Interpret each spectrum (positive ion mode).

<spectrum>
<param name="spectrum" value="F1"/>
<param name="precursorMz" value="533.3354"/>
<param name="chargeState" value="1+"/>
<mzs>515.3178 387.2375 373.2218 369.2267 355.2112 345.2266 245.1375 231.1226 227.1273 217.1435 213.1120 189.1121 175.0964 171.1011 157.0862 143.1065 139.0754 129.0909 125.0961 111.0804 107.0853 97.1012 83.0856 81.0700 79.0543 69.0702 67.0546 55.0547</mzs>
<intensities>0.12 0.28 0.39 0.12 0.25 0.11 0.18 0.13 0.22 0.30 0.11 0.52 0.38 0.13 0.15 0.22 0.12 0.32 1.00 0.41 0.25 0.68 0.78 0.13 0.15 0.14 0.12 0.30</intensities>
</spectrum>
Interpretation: The ion is best explained as C23H48F3N4O4S+. Retention 311 s.
Assigned peaks: 387.2375 = C18H37F2O4S+ loss of C5H11FN4; 373.2218 = C17H35F2O4S+ loss of C6H13FN4; 369.2267 = C18H35F2O3S+ loss of C5H13FN4O; 355.2112 = C17H33F2O3S+ loss of C6H15FN4O; 245.1375 = C13H22FOS+; 231.1226 = C12H16F3N+•; 217.1435 = C11H21O4+; 189.1121 = C9H17O4+; 175.0964 = C8H15O4+; 171.1011 = C9H15O3+; 157.0862 = C8H13O3+; 143.1065 = C8H15O2+; 139.0754 = C8H11O2+; 129.0909 = C7H13O2+; 125.0961 = C8H13O+; 111.0804 = C7H11O+; 107.0853 = C8H11+; 97.1012 = C7H13+; 83.0856 = C6H11+; 81.0700 = C6H9+; 79.0543 = C6H7+; 69.0702 = C5H9+; 67.0546 = C5H7+; 55.0547 = C4H7+

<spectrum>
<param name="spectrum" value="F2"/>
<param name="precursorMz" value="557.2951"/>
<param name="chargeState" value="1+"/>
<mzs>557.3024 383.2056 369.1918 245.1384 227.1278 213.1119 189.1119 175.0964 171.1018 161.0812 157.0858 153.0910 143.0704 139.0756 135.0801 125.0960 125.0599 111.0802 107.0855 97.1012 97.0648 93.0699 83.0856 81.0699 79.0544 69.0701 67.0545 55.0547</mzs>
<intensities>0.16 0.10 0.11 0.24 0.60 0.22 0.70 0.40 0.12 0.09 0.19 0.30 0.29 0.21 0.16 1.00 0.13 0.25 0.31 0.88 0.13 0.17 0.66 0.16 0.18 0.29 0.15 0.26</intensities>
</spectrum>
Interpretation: Composition C28H45O11+; not identified further. Retention 315 s.
Assigned peaks: 383.2056 = C20H31O7+ loss of C8H14O4; 245.1384 = C12H21O5+; 227.1278 = C12H19O4+; 213.1119 = C11H17O4+; 189.1119 = C9H17O4+; 175.0964 = C8H15O4+; 171.1018 = C9H15O3+; 161.0812 = C7H13O4+; 157.0858 = C8H13O3+; 153.0910 = C9H13O2+; 143.0704 = C7H11O3+; 139.0756 = C8H11O2+; 135.0801 = C9H11O+; 125.0960 = C8H13O+; 125.0599 = C7H9O2+; 111.0802 = C7H11O+; 107.0855 = C8H11+; 97.1012 = C7H13+; 97.0648 = C6H9O+; 93.0699 = C7H9+; 83.0856 = C6H11+; 81.0699 = C6H9+; 79.0544 = C6H7+; 69.0701 = C5H9+; 67.0545 = C5H7+; 55.0547 = C4H7+

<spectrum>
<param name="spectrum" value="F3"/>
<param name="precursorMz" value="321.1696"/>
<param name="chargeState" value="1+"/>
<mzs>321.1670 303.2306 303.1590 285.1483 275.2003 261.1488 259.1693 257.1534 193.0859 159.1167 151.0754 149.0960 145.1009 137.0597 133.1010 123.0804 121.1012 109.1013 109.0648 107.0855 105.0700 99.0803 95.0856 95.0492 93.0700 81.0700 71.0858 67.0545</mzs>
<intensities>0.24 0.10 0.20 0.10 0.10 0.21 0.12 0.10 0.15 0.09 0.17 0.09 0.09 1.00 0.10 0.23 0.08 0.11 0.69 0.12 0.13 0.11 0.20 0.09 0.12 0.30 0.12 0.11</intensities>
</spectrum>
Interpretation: Composition C18H25O5+; not identified further. Retention 321 s.
Assigned peaks: 321.1670 = C18H25O5+ (precursor); 303.1590 = C18H23O4+ loss of H2O; 285.1483 = C18H21O3+ loss of 2 H2O; 261.1488 = C16H21O3+ loss of C2H4O2; 259.1693 = C17H23O2+ loss of CH2O3; 257.1534 = C17H21O2+ loss of CH2O2 + H2O; 193.0859 = C11H13O3+ loss of C7H12O2; 159.1167 = C12H15+ loss of C6H10O5; 151.0754 = C9H11O2+ loss of C9H14O3; 149.0960 = C10H13O+ loss of C8H12O4; 145.1009 = C11H13+ loss of C7H12O5; 137.0597 = C8H9O2+ loss of C10H16O3; 133.1010 = C10H13+ loss of C8H12O5; 123.0804 = C8H11O+ loss of C10H14O4; 109.1013 = C8H13+; 109.0648 = C7H9O+; 107.0855 = C8H11+; 105.0700 = C8H9+; 99.0803 = C6H11O+; 95.0856 = C7H11+; 95.0492 = C6H7O+; 93.0700 = C7H9+; 81.0700 = C6H9+; 71.0858 = C5H11+; 67.0545 = C5H7+

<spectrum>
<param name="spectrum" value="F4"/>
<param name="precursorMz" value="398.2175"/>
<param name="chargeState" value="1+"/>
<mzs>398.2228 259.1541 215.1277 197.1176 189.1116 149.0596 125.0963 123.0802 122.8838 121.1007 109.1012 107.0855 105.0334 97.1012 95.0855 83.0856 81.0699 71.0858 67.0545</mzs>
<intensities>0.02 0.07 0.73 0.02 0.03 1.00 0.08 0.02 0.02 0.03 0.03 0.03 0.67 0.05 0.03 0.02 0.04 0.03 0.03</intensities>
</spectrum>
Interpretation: Ion C20H32NO7+, likely [M+NH4]+ of C20H28O7; structure open. Likely class: Benzene and substituted derivatives. Retention 323 s.
Assigned peaks: 259.1541 = C13H23O5+ loss of C7H9NO2; 215.1277 = C11H19O4+ loss of C9H13NO3; 149.0596 = C9H9O2+; 125.0963 = C8H13O+; 105.0334 = C7H5O+; 97.1012 = C7H13+; 81.0699 = C6H9+
Chance of each structure for C20H28O7 [M+NH4]+: O=C(O)CCCCCCCC(=O)OCCOCCOC(=O)c1ccccc1 (in silico), p=0.14; none of these, p=0.86

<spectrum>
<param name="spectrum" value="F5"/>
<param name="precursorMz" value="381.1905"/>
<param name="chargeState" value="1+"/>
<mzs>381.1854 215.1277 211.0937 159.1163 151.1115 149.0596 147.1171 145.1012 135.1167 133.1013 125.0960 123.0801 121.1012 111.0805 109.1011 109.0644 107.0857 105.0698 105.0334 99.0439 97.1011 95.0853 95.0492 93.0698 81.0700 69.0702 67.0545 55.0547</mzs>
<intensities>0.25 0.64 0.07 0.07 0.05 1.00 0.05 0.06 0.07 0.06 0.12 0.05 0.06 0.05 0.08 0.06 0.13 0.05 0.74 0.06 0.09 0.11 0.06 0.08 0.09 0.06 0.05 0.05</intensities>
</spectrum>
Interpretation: Ion C20H29O7+, likely [M+H]+ of C20H28O7; structure open. Retention 323 s.
Assigned peaks: 215.1277 = C11H19O4+ loss of C9H10O3; 159.1163 = C12H15+; 151.1115 = C10H15O+; 149.0596 = C9H9O2+; 147.1171 = C11H15+; 145.1012 = C11H13+; 135.1167 = C10H15+; 133.1013 = C10H13+; 125.0960 = C8H13O+; 123.0801 = C8H11O+; 111.0805 = C7H11O+; 109.1011 = C8H13+; 109.0644 = C7H9O+; 107.0857 = C8H11+; 105.0698 = C8H9+; 105.0334 = C7H5O+; 99.0439 = C5H7O2+; 97.1011 = C7H13+; 95.0853 = C7H11+; 95.0492 = C6H7O+; 93.0698 = C7H9+; 81.0700 = C6H9+; 69.0702 = C5H9+; 67.0545 = C5H7+; 55.0547 = C4H7+
Chance of each structure for C20H28O7 [M+H]+: O=C(O)CCCCCCCC(=O)OCCOCCOC(=O)c1ccccc1 (in silico), p=0.20; none of these, p=0.80

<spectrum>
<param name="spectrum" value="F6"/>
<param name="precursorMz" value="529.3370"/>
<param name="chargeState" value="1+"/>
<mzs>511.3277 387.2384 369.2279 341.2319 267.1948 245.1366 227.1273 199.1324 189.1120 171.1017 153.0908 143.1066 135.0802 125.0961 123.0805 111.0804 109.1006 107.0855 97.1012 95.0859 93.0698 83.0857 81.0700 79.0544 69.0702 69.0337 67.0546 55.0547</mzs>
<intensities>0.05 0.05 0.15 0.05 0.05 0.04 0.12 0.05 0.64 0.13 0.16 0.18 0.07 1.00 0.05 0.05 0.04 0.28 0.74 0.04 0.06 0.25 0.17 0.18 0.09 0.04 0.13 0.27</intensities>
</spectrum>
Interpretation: Best ion formula, uncertain: C28H49O9+. Another ion of the same compound would help confirm this. Retention 325 s.
Assigned peaks: 511.3277 = C28H47O8+ loss of H2O; 387.2384 = C20H35O7+ loss of C8H14O2; 369.2279 = C20H33O6+ loss of C8H16O3; 341.2319 = C19H33O5+ loss of C9H16O4; 267.1948 = C16H27O3+; 227.1273 = C12H19O4+; 199.1324 = C11H19O3+; 189.1120 = C9H17O4+; 171.1017 = C9H15O3+; 153.0908 = C9H13O2+; 143.1066 = C8H15O2+; 135.0802 = C9H11O+; 125.0961 = C8H13O+; 123.0805 = C8H11O+; 111.0804 = C7H11O+; 107.0855 = C8H11+; 97.1012 = C7H13+; 95.0859 = C7H11+; 93.0698 = C7H9+; 83.0857 = C6H11+; 81.0700 = C6H9+; 79.0544 = C6H7+; 69.0702 = C5H9+; 67.0546 = C5H7+; 55.0547 = C4H7+

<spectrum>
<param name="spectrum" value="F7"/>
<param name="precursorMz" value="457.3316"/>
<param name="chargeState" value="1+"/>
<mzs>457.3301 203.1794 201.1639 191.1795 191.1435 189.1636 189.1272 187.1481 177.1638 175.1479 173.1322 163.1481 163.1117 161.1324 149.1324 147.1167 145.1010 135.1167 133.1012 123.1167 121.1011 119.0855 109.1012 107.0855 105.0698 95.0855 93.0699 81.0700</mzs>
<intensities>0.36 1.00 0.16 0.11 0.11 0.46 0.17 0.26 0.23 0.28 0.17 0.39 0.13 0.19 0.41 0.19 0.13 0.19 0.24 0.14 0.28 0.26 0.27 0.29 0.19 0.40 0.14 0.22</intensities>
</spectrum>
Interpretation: Level 3: related to the [M+H]+ ion of 3-Hydroxy-11-ursen-28,13-olide, CC1CCC23CCC4(C)C5(C)CCC6C(C)(C)C(O)CCC6(C)C5C=CC4(OC2=O)C3C1C, with +O -CH2 (+1.9793 Da). Formula C29H44O4, [M+H]+. The formula is firmer than the structure. Retention 337 s.
Assigned peaks: 457.3301 = C29H45O4+ (precursor); 203.1794 = C15H23+; 201.1639 = C15H21+; 191.1795 = C14H23+; 191.1435 = C13H19O+; 189.1636 = C14H21+; 189.1272 = C13H17O+; 187.1481 = C14H19+; 177.1638 = C13H21+; 175.1479 = C13H19+; 173.1322 = C13H17+; 163.1481 = C12H19+; 163.1117 = C11H15O+; 161.1324 = C12H17+; 149.1324 = C11H17+; 147.1167 = C11H15+; 145.1010 = C11H13+; 135.1167 = C10H15+; 133.1012 = C10H13+; 123.1167 = C9H15+; 119.0855 = C9H11+; 109.1012 = C8H13+; 107.0855 = C8H11+; 105.0698 = C8H9+; 95.0855 = C7H11+; 93.0699 = C7H9+; 81.0700 = C6H9+

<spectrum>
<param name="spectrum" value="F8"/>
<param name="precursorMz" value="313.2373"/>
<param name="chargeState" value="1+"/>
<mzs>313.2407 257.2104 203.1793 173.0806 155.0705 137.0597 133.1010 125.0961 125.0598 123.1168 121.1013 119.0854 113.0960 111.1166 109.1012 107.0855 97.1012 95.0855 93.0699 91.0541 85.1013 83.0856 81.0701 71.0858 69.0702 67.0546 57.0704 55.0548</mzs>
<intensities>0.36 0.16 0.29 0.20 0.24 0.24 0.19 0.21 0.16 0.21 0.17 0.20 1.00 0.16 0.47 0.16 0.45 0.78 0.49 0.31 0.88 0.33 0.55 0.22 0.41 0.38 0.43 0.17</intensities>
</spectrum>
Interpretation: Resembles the [M+H-H2O]+ spectrum of MG 16:1 (m/z 311.2581); the precursor differs by +O -CH2. That gives C18H33O4+. The scaffold is a hypothesis. Retention 341 s.
Assigned peaks: 313.2407 = C18H33O4+ (precursor); 125.0961 = C8H13O+ loss of C10H20O3; 123.1168 = C9H15+ loss of C9H18O4; 119.0854 = C9H11+ loss of C9H22O4; 113.0960 = C7H13O+; 111.1166 = C8H15+; 109.1012 = C8H13+; 107.0855 = C8H11+; 97.1012 = C7H13+; 95.0855 = C7H11+; 93.0699 = C7H9+; 85.1013 = C6H13+; 83.0856 = C6H11+; 81.0701 = C6H9+; 71.0858 = C5H11+; 69.0702 = C5H9+; 67.0546 = C5H7+; 57.0704 = C4H9+; 55.0548 = C4H7+

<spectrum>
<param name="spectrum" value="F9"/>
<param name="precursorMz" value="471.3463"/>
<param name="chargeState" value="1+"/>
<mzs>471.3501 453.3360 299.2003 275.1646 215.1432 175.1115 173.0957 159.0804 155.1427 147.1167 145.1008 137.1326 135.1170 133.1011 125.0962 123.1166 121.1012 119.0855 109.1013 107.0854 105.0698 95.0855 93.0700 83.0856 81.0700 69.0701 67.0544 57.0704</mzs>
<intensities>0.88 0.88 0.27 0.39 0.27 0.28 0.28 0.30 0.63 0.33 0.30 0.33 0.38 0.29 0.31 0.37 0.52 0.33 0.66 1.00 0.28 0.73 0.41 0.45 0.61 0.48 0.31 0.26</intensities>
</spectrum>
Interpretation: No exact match. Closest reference: Ergosterol peroxide, CC(C)C(C)C=CC(C)C1CCC2C1(C)CCC1C23C=CC2(CC(O)CCC12C)OO3 ([M+H]+ 429.3363), shifted by +42.0106 (+C2H2O). So [M+H]+ of C30H46O4. The formula is firmer than the structure. Retention 355 s.
Assigned peaks: 471.3501 = C30H47O4+ (precursor); 453.3360 = C30H45O3+ loss of H2O; 215.1432 = C15H19O+; 175.1115 = C12H15O+; 173.0957 = C12H13O+; 147.1167 = C11H15+; 145.1008 = C11H13+; 137.1326 = C10H17+; 135.1170 = C10H15+; 133.1011 = C10H13+; 125.0962 = C8H13O+; 123.1166 = C9H15+; 119.0855 = C9H11+; 109.1013 = C8H13+; 107.0854 = C8H11+; 105.0698 = C8H9+; 95.0855 = C7H11+; 93.0700 = C7H9+; 83.0856 = C6H11+; 81.0700 = C6H9+; 69.0701 = C5H9+; 67.0544 = C5H7+; 57.0704 = C4H9+

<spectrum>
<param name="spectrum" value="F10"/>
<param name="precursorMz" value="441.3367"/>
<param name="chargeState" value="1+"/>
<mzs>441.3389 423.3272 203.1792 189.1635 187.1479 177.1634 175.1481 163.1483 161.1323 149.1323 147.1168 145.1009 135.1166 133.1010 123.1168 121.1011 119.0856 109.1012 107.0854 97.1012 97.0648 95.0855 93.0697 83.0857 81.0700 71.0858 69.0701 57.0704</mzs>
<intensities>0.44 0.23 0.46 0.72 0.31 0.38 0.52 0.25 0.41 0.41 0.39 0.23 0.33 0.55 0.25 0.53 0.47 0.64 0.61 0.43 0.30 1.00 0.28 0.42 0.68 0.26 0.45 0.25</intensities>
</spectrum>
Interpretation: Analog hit: a known compound | C=C(C)C1CCC2(COC(C)=O)CCC3(C)C(CCC4C5(C)CCC(=O)C(C)(C)C5CCC43C)C12 | [M+H]+ | delta -42.0470 | -C3H6. Ion C29H45O3+, neutral C29H44O3. Treat the relationship as a lead only. Retention 367 s.
Assigned peaks: 441.3389 = C29H45O3+ (precursor); 203.1792 = C15H23+; 189.1635 = C14H21+; 187.1479 = C14H19+; 177.1634 = C13H21+; 175.1481 = C13H19+; 163.1483 = C12H19+; 161.1323 = C12H17+; 149.1323 = C11H17+; 147.1168 = C11H15+; 145.1009 = C11H13+; 135.1166 = C10H15+; 133.1010 = C10H13+; 123.1168 = C9H15+; 119.0856 = C9H11+; 109.1012 = C8H13+; 107.0854 = C8H11+; 95.0855 = C7H11+; 93.0697 = C7H9+; 83.0857 = C6H11+; 81.0700 = C6H9+; 69.0701 = C5H9+; 57.0704 = C4H9+

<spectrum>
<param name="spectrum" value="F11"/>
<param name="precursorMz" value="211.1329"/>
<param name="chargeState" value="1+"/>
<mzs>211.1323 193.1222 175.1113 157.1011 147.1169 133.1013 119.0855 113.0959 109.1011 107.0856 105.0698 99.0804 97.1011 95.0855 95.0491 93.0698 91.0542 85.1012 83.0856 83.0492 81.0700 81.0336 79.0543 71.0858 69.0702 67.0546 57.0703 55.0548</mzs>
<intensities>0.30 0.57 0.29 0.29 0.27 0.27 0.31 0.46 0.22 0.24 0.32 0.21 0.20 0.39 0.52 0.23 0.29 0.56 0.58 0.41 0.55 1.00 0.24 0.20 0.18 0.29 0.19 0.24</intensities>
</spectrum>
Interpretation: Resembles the [M+H]+ spectrum of FA 18:3;O (m/z 295.2268); the precursor differs by -C6H12. Ion C12H19O3+, neutral C12H18O3. The link is tentative. Retention 367 s.
Assigned peaks: 211.1323 = C12H19O3+ (precursor); 193.1222 = C12H17O2+ loss of H2O; 175.1113 = C12H15O+ loss of 2 H2O; 147.1169 = C11H15+ loss of CH2O2 + H2O; 133.1013 = C10H13+ loss of C2H6O3; 119.0855 = C9H11+ loss of C3H8O3; 113.0959 = C7H13O+ loss of C5H6O2; 109.1011 = C8H13+ loss of C4H6O3; 107.0856 = C8H11+ loss of C4H8O3; 105.0698 = C8H9+ loss of C4H10O3; 99.0804 = C6H11O+ loss of C6H8O2; 97.1011 = C7H13+ loss of C5H6O3; 95.0855 = C7H11+ loss of C5H8O3; 95.0491 = C6H7O+ loss of C6H12O2; 93.0698 = C7H9+ loss of C5H10O3; 91.0542 = C7H7+ loss of C5H12O3; 85.1012 = C6H13+ loss of C6H6O3; 83.0856 = C6H11+ loss of C6H8O3; 83.0492 = C5H7O+ loss of C7H12O2; 81.0700 = C6H9+ loss of C6H10O3; 81.0336 = C5H5O+ loss of C7H14O2; 79.0543 = C6H7+ loss of C6H12O3; 71.0858 = C5H11+ loss of C7H8O3; 69.0702 = C5H9+ loss of C7H10O3; 67.0546 = C5H7+ loss of C7H12O3; 57.0703 = C4H9+ loss of C8H10O3; 55.0548 = C4H7+ loss of C8H12O3

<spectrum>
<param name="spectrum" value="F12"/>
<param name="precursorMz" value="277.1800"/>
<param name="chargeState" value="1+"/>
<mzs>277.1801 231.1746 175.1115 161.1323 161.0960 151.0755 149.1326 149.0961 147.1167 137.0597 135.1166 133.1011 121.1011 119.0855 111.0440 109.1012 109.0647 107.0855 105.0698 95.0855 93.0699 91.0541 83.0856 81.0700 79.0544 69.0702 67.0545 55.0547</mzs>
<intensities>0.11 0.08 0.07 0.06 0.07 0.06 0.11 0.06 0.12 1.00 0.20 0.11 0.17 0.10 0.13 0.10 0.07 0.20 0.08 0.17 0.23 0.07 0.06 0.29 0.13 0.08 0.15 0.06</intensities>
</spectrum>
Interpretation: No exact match. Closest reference: 4,4a-Dimethyl-6-prop-1-en-2-yl-1,3,4,5,6,7-hexahydronaphthalen-2-one, C=C(C)C1CC=C2CC(=O)CC(C)C2(C)C1 ([M+H]+ 219.1743), shifted by +58.0055 (+C2H2O2). So [M+H]+ of C17H24O3. The link is tentative. Retention 370 s.
Assigned peaks: 277.1801 = C17H25O3+ (precursor); 161.1323 = C12H17+ loss of C5H8O3; 161.0960 = C11H13O+ loss of C6H12O2; 151.0755 = C9H11O2+ loss of C8H14O; 149.1326 = C11H17+ loss of C6H8O3; 149.0961 = C10H13O+ loss of C7H12O2; 137.0597 = C8H9O2+ loss of C9H16O; 135.1166 = C10H15+ loss of C7H10O3; 133.1011 = C10H13+ loss of C7H12O3; 119.0855 = C9H11+ loss of C8H14O3; 111.0440 = C6H7O2+ loss of C11H18O; 109.1012 = C8H13+ loss of C9H12O3; 109.0647 = C7H9O+ loss of C10H16O2; 107.0855 = C8H11+ loss of C9H14O3; 105.0698 = C8H9+ loss of C9H16O3; 95.0855 = C7H11+ loss of C10H14O3; 93.0699 = C7H9+ loss of C10H16O3; 91.0541 = C7H7+ loss of C10H18O3; 83.0856 = C6H11+ loss of C11H14O3; 81.0700 = C6H9+ loss of C11H16O3; 79.0544 = C6H7+ loss of C11H18O3; 69.0702 = C5H9+; 67.0545 = C5H7+; 55.0547 = C4H7+

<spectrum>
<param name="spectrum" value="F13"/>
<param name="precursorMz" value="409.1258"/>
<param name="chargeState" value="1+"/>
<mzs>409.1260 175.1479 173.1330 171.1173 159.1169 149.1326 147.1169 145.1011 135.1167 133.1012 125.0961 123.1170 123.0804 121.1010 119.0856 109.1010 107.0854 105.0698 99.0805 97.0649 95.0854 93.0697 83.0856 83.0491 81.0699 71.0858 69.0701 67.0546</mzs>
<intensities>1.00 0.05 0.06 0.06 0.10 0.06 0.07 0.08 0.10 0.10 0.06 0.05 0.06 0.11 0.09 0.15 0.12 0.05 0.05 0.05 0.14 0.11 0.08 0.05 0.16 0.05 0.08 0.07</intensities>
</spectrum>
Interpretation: Best ion formula, uncertain: C21H22NaO7+. Retention 373 s.
Assigned peaks: 409.1260 = C21H22NaO7+ (precursor); 175.1479 = C13H19+; 173.1330 = C13H17+; 171.1173 = C13H15+; 159.1169 = C12H15+; 149.1326 = C11H17+; 147.1169 = C11H15+; 145.1011 = C11H13+; 135.1167 = C10H15+; 133.1012 = C10H13+; 125.0961 = C8H13O+; 123.1170 = C9H15+; 123.0804 = C8H11O+; 119.0856 = C9H11+; 109.1010 = C8H13+; 107.0854 = C8H11+; 105.0698 = C8H9+; 99.0805 = C6H11O+; 97.0649 = C6H9O+; 95.0854 = C7H11+; 93.0697 = C7H9+; 83.0856 = C6H11+; 83.0491 = C5H7O+; 81.0699 = C6H9+; 71.0858 = C5H11+; 69.0701 = C5H9+; 67.0546 = C5H7+

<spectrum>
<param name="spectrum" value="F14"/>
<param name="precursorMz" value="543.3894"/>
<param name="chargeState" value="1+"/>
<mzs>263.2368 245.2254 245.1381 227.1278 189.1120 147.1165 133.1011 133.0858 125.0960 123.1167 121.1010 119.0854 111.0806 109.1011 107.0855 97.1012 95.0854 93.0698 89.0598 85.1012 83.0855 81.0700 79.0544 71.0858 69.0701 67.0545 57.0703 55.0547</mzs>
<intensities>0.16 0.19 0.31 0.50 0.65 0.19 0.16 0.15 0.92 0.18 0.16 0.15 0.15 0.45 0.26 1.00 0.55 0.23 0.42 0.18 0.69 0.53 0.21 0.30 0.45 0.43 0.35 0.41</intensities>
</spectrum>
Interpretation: Best ion formula, uncertain: C30H55O8+. Retention 386 s.
Assigned peaks: 263.2368 = C18H31O+; 245.2254 = C18H29+; 245.1381 = C12H21O5+; 227.1278 = C12H19O4+; 189.1120 = C9H17O4+; 147.1165 = C11H15+; 133.1011 = C10H13+; 125.0960 = C8H13O+; 123.1167 = C9H15+; 119.0854 = C9H11+; 111.0806 = C7H11O+; 109.1011 = C8H13+; 107.0855 = C8H11+; 97.1012 = C7H13+; 95.0854 = C7H11+; 93.0698 = C7H9+; 85.1012 = C6H13+; 83.0855 = C6H11+; 81.0700 = C6H9+; 79.0544 = C6H7+; 71.0858 = C5H11+; 69.0701 = C5H9+; 67.0545 = C5H7+; 57.0703 = C4H9+; 55.0547 = C4H7+

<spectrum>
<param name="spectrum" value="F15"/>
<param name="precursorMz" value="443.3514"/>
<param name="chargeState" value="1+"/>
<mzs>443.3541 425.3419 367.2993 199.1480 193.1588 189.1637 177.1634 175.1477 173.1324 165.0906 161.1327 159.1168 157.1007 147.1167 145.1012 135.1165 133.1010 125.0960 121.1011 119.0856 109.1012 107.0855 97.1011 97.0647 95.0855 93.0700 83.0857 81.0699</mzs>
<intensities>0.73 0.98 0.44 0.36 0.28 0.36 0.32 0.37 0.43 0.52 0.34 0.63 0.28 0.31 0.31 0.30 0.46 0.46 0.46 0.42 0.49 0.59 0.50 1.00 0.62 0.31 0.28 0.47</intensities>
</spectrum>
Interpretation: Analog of 22-Hydoxy-2-hopen-1-one (CC(C)(O)C1CCC2(C)C1CCC1(C)C2CCC2C3(C)C(=O)C=CC(C)(C)C3CCC21C); mass difference +1.9793, +O -CH2. So [M+H]+ of C29H46O3. Treat the relationship as a lead only. Retention 390 s.
Assigned peaks: 443.3541 = C29H47O3+ (precursor); 425.3419 = C29H45O2+ loss of H2O; 367.2993 = C26H39O+ loss of C3H8O2; 199.1480 = C15H19+; 193.1588 = C13H21O+; 189.1637 = C14H21+; 177.1634 = C13H21+; 175.1477 = C13H19+; 173.1324 = C13H17+; 161.1327 = C12H17+; 159.1168 = C12H15+; 147.1167 = C11H15+; 145.1012 = C11H13+; 135.1165 = C10H15+; 133.1010 = C10H13+; 125.0960 = C8H13O+; 119.0856 = C9H11+; 109.1012 = C8H13+; 107.0855 = C8H11+; 97.0647 = C6H9O+; 95.0855 = C7H11+; 93.0700 = C7H9+; 83.0857 = C6H11+; 81.0699 = C6H9+

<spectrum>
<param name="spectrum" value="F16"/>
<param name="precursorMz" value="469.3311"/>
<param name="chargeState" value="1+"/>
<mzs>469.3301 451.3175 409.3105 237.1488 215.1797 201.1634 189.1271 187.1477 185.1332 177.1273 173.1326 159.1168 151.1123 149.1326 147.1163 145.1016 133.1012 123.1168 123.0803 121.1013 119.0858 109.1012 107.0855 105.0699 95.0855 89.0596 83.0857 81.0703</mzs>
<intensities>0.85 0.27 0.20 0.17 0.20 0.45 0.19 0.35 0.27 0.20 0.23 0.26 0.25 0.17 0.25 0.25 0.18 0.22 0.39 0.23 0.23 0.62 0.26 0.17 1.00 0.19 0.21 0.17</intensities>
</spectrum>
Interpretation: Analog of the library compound (CC(=CCCC(C)C1CCC2(C)C3=CCC4C(C)(C)C(=O)CCC4(C)C3CCC12C)C(=O)O); mass difference +13.9793, +O -H2. Ion C30H45O4+, neutral C30H44O4. The scaffold is a hypothesis. Retention 437 s.
Assigned peaks: 469.3301 = C30H45O4+ (precursor); 215.1797 = C16H23+; 201.1634 = C15H21+; 189.1271 = C13H17O+; 187.1477 = C14H19+; 177.1273 = C12H17O+; 173.1326 = C13H17+; 159.1168 = C12H15+; 151.1123 = C10H15O+; 149.1326 = C11H17+; 147.1163 = C11H15+; 145.1016 = C11H13+; 133.1012 = C10H13+; 123.1168 = C9H15+; 123.0803 = C8H11O+; 119.0858 = C9H11+; 109.1012 = C8H13+; 107.0855 = C8H11+; 105.0699 = C8H9+; 95.0855 = C7H11+; 83.0857 = C6H11+; 81.0703 = C6H9+

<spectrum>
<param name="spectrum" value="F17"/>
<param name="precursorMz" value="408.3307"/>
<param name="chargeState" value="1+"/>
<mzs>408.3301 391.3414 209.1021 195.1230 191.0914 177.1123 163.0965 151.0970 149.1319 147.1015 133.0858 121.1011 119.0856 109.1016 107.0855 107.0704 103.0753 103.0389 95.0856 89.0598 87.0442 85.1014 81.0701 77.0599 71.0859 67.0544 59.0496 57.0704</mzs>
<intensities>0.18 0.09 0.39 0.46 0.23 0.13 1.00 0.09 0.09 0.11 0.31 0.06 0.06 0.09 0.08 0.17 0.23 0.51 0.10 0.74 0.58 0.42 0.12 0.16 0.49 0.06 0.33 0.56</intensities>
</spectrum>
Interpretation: Ion C21H46NO6+, likely [M+NH4]+ of C21H42O6; structure open. Likely class: Carboxylic acids and derivatives. Retention 447 s.
Assigned peaks: 408.3301 = C21H46NO6+ (precursor); 209.1021 = C8H17O6+ loss of C13H29N; 195.1230 = C8H19O5+; 191.0914 = C8H15O5+; 163.0965 = C7H15O4+; 151.0970 = C6H15O4+; 149.1319 = C11H17+; 147.1015 = C7H15O3+; 119.0856 = C9H11+; 109.1016 = C8H13+; 107.0855 = C8H11+; 107.0704 = C4H11O3+; 103.0753 = C5H11O2+; 103.0389 = C4H7O3+; 95.0856 = C7H11+; 87.0442 = C4H7O2+; 85.1014 = C6H13+; 81.0701 = C6H9+; 77.0599 = C3H9O2+; 71.0859 = C5H11+; 67.0544 = C5H7+; 59.0496 = C3H7O+; 57.0704 = C4H9+
Chance of each structure for C21H42O6 [M+NH4]+: 2-[2-[2-(2-tridecoxyethoxy)ethoxy]ethoxy]acetic acid, CCCCCCCCCCCCCOCCOCCOCCOCC(=O)O, p=0.30; none of these, p=0.70

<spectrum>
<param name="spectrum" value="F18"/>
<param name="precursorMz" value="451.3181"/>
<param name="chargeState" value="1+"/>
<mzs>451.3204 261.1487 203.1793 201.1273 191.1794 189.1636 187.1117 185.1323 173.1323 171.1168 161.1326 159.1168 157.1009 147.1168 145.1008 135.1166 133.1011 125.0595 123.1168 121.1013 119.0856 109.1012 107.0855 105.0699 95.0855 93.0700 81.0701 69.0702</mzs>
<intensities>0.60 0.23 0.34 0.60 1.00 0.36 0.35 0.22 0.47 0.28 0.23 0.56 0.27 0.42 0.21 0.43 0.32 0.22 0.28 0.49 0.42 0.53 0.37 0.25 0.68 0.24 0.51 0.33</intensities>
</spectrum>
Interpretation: Composition C28H44NaO3+; not identified further. Another ion of the same compound would help confirm this. Retention 449 s.
Assigned peaks: 451.3204 = C28H44NaO3+ (precursor); 261.1487 = C16H21O3+ loss of C12H23Na; 203.1793 = C15H23+; 201.1273 = C14H17O+; 191.1794 = C14H23+; 189.1636 = C14H21+; 187.1117 = C13H15O+; 185.1323 = C14H17+; 173.1323 = C13H17+; 171.1168 = C13H15+; 161.1326 = C12H17+; 159.1168 = C12H15+; 157.1009 = C12H13+; 147.1168 = C11H15+; 145.1008 = C11H13+; 135.1166 = C10H15+; 133.1011 = C10H13+; 125.0595 = C7H9O2+; 123.1168 = C9H15+; 119.0856 = C9H11+; 109.1012 = C8H13+; 107.0855 = C8H11+; 105.0699 = C8H9+; 95.0855 = C7H11+; 93.0700 = C7H9+; 81.0701 = C6H9+; 69.0702 = C5H9+

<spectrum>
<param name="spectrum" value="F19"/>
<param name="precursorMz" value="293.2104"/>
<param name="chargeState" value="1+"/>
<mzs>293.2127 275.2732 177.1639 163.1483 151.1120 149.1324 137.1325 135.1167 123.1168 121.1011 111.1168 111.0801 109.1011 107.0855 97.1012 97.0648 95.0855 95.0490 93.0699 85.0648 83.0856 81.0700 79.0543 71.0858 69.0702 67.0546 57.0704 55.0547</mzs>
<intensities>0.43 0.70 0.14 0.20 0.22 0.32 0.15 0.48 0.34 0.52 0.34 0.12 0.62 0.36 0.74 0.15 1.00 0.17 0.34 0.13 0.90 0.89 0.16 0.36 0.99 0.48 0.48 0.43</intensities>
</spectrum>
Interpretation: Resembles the [M+H]+ spectrum of FA 18:2;O (m/z 297.2424); the precursor differs by -H4. Likely C18H28O3, observed as [M+H]+. Most simply four fewer hydrogens (two more double bonds or rings), position undetermined. The link is tentative. Retention 452 s.
Assigned peaks: 293.2127 = C18H29O3+ (precursor); 163.1483 = C12H19+ loss of C6H10O3; 149.1324 = C11H17+ loss of C7H12O3; 137.1325 = C10H17+ loss of C8H12O3; 135.1167 = C10H15+ loss of C8H14O3; 123.1168 = C9H15+ loss of C9H14O3; 111.1168 = C8H15+ loss of C10H14O3; 111.0801 = C7H11O+ loss of C11H18O2; 109.1011 = C8H13+ loss of C10H16O3; 107.0855 = C8H11+ loss of C10H18O3; 97.1012 = C7H13+ loss of C11H16O3; 97.0648 = C6H9O+ loss of C12H20O2; 95.0855 = C7H11+ loss of C11H18O3; 95.0490 = C6H7O+ loss of C12H22O2; 93.0699 = C7H9+; 85.0648 = C5H9O+; 83.0856 = C6H11+; 81.0700 = C6H9+; 79.0543 = C6H7+; 71.0858 = C5H11+; 69.0702 = C5H9+; 67.0546 = C5H7+; 57.0704 = C4H9+; 55.0547 = C4H7+

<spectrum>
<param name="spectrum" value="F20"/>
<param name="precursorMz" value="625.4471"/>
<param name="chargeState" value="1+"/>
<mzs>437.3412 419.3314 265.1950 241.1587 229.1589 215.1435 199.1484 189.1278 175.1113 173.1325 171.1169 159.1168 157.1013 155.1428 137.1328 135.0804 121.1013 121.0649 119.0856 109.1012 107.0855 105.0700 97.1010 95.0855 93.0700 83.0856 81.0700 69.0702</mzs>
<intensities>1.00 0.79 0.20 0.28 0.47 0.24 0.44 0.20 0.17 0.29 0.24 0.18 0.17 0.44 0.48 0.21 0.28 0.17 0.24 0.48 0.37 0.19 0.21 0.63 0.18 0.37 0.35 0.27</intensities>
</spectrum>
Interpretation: Composition C39H61O6+; not identified further. Retention 466 s.
Assigned peaks: 437.3412 = C30H45O2+ loss of C9H16O4; 419.3314 = C30H43O+; 265.1950 = C20H25+; 241.1587 = C17H21O+; 229.1589 = C16H21O+; 215.1435 = C15H19O+; 199.1484 = C15H19+; 189.1278 = C13H17O+; 175.1113 = C12H15O+; 173.1325 = C13H17+; 171.1169 = C13H15+; 159.1168 = C12H15+; 157.1013 = C12H13+; 155.1428 = C10H19O+; 137.1328 = C10H17+; 135.0804 = C9H11O+; 121.0649 = C8H9O+; 119.0856 = C9H11+; 109.1012 = C8H13+; 107.0855 = C8H11+; 105.0700 = C8H9+; 97.1010 = C7H13+; 95.0855 = C7H11+; 93.0700 = C7H9+; 83.0856 = C6H11+; 81.0700 = C6H9+; 69.0702 = C5H9+

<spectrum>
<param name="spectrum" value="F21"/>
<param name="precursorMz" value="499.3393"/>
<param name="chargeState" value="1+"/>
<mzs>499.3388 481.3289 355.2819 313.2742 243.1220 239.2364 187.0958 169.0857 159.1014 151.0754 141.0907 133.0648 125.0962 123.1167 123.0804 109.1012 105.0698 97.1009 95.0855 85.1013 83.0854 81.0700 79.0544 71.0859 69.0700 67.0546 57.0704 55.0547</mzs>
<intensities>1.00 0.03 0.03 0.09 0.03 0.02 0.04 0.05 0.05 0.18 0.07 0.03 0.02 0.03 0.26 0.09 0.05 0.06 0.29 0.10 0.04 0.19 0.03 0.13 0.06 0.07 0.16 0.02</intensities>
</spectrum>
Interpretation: Composition C29H48NaO5+; not identified further. Another ion of the same compound would help confirm this. Retention 476 s.
Assigned peaks: 499.3388 = C29H48NaO5+ (precursor); 481.3289 = C29H46NaO4+ loss of H2O; 355.2819 = C19H40NaO4+ loss of C10H8O; 313.2742 = C19H37O3+ loss of C10H11NaO2; 243.1220 = C12H19O5+; 239.2364 = C16H31O+; 187.0958 = C9H15O4+; 169.0857 = C9H13O3+; 159.1014 = C8H15O3+; 151.0754 = C9H11O2+; 141.0907 = C8H13O2+; 133.0648 = C9H9O+; 125.0962 = C8H13O+; 123.1167 = C9H15+; 123.0804 = C8H11O+; 109.1012 = C8H13+; 105.0698 = C8H9+; 97.1009 = C7H13+; 95.0855 = C7H11+; 85.1013 = C6H13+; 83.0854 = C6H11+; 81.0700 = C6H9+; 79.0544 = C6H7+; 71.0859 = C5H11+; 69.0700 = C5H9+; 67.0546 = C5H7+; 57.0704 = C4H9+; 55.0547 = C4H7+

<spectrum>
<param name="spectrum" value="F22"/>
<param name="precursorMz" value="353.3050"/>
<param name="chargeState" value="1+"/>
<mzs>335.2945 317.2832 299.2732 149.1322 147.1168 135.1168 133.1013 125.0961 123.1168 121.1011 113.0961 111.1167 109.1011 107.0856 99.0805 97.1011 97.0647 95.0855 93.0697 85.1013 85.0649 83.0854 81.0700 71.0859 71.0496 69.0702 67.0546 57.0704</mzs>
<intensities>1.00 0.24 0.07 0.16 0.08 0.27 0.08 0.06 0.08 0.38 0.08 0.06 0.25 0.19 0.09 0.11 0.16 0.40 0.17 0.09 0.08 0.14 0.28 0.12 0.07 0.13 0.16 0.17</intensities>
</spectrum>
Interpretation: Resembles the [M+H-H2O]+ spectrum of 8-hydroxy-8-(3-octyloxiran-2-yl)octanoic acid (CCCCCCCCC1OC1C(O)CCCCCCC(=O)O, m/z 297.2424); the precursor differs by +C4H8. Ion formula C22H41O3+. Probably C4H8 more (longer chain); the site is not known. The scaffold is a hypothesis. Retention 488 s.
Assigned peaks: 335.2945 = C22H39O2+ loss of H2O; 317.2832 = C22H37O+ loss of 2 H2O; 299.2732 = C22H35+ loss of 3 H2O; 149.1322 = C11H17+; 147.1168 = C11H15+; 135.1168 = C10H15+; 125.0961 = C8H13O+; 123.1168 = C9H15+; 111.1167 = C8H15+; 109.1011 = C8H13+; 107.0856 = C8H11+; 97.1011 = C7H13+; 97.0647 = C6H9O+; 95.0855 = C7H11+; 93.0697 = C7H9+; 85.1013 = C6H13+; 85.0649 = C5H9O+; 83.0854 = C6H11+; 81.0700 = C6H9+; 71.0859 = C5H11+; 69.0702 = C5H9+; 67.0546 = C5H7+; 57.0704 = C4H9+

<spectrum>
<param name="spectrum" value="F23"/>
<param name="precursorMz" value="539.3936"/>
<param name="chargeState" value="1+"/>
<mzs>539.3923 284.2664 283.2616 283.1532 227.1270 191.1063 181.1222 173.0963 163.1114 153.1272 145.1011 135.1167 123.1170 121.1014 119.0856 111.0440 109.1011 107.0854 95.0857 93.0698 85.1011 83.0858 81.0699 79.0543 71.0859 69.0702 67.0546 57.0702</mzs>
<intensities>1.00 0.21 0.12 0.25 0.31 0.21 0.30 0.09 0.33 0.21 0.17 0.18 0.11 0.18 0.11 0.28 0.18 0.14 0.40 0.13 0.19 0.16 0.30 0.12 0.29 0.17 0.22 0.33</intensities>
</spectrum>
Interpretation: Composition C31H55O7+; not identified further. Retention 493 s.
Assigned peaks: 539.3923 = C31H55O7+ (precursor); 283.1532 = C15H23O5+; 227.1270 = C12H19O4+; 191.1063 = C12H15O2+; 181.1222 = C11H17O2+; 173.0963 = C12H13O+; 163.1114 = C11H15O+; 153.1272 = C10H17O+; 145.1011 = C11H13+; 135.1167 = C10H15+; 123.1170 = C9H15+; 119.0856 = C9H11+; 111.0440 = C6H7O2+; 109.1011 = C8H13+; 107.0854 = C8H11+; 95.0857 = C7H11+; 93.0698 = C7H9+; 85.1011 = C6H13+; 83.0858 = C6H11+; 81.0699 = C6H9+; 79.0543 = C6H7+; 71.0859 = C5H11+; 69.0702 = C5H9+; 67.0546 = C5H7+; 57.0702 = C4H9+

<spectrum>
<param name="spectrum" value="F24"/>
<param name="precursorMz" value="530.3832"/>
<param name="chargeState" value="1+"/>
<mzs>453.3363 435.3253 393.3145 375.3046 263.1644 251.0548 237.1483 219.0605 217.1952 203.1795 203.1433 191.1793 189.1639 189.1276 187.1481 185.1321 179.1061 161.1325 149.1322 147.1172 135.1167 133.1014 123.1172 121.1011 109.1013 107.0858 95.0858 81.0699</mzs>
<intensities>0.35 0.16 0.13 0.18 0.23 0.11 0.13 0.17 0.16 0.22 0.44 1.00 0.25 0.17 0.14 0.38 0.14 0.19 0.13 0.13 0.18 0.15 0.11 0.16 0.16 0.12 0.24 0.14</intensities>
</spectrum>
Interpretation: Ion C32H52NO5+, likely [M+NH4]+ of C32H48O5; structure open. Retention 497 s.
Assigned peaks: 453.3363 = C30H45O3+ loss of C2H7NO2; 435.3253 = C30H43O2+ loss of C2H9NO3; 393.3145 = C28H41O+ loss of C4H11NO4; 263.1644 = C16H23O3+; 237.1483 = C14H21O3+; 217.1952 = C16H25+; 203.1795 = C15H23+; 203.1433 = C14H19O+; 191.1793 = C14H23+; 189.1639 = C14H21+; 189.1276 = C13H17O+; 187.1481 = C14H19+; 185.1321 = C14H17+; 179.1061 = C11H15O2+; 161.1325 = C12H17+; 149.1322 = C11H17+; 147.1172 = C11H15+; 135.1167 = C10H15+; 133.1014 = C10H13+; 123.1172 = C9H15+; 109.1013 = C8H13+; 107.0858 = C8H11+; 95.0858 = C7H11+; 81.0699 = C6H9+

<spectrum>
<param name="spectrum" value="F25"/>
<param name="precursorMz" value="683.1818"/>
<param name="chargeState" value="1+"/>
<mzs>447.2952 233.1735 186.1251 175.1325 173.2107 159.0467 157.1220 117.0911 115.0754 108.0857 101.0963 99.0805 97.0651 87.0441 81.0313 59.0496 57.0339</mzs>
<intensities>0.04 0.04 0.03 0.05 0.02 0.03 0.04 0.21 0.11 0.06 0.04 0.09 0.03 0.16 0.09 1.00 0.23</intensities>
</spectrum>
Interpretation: Formula C30H34O18 ([M+H]+), rings plus double bonds: 14. No structure assigned. Retention 688 s.
Assigned peaks: 175.1325 = C9H19O3+; 117.0911 = C6H13O2+; 115.0754 = C6H11O2+; 99.0805 = C6H11O+; 87.0441 = C4H7O2+; 59.0496 = C3H7O+; 57.0339 = C3H5O+

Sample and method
Source given for the study: environmental samples
Instrument: Q Exactive
Method: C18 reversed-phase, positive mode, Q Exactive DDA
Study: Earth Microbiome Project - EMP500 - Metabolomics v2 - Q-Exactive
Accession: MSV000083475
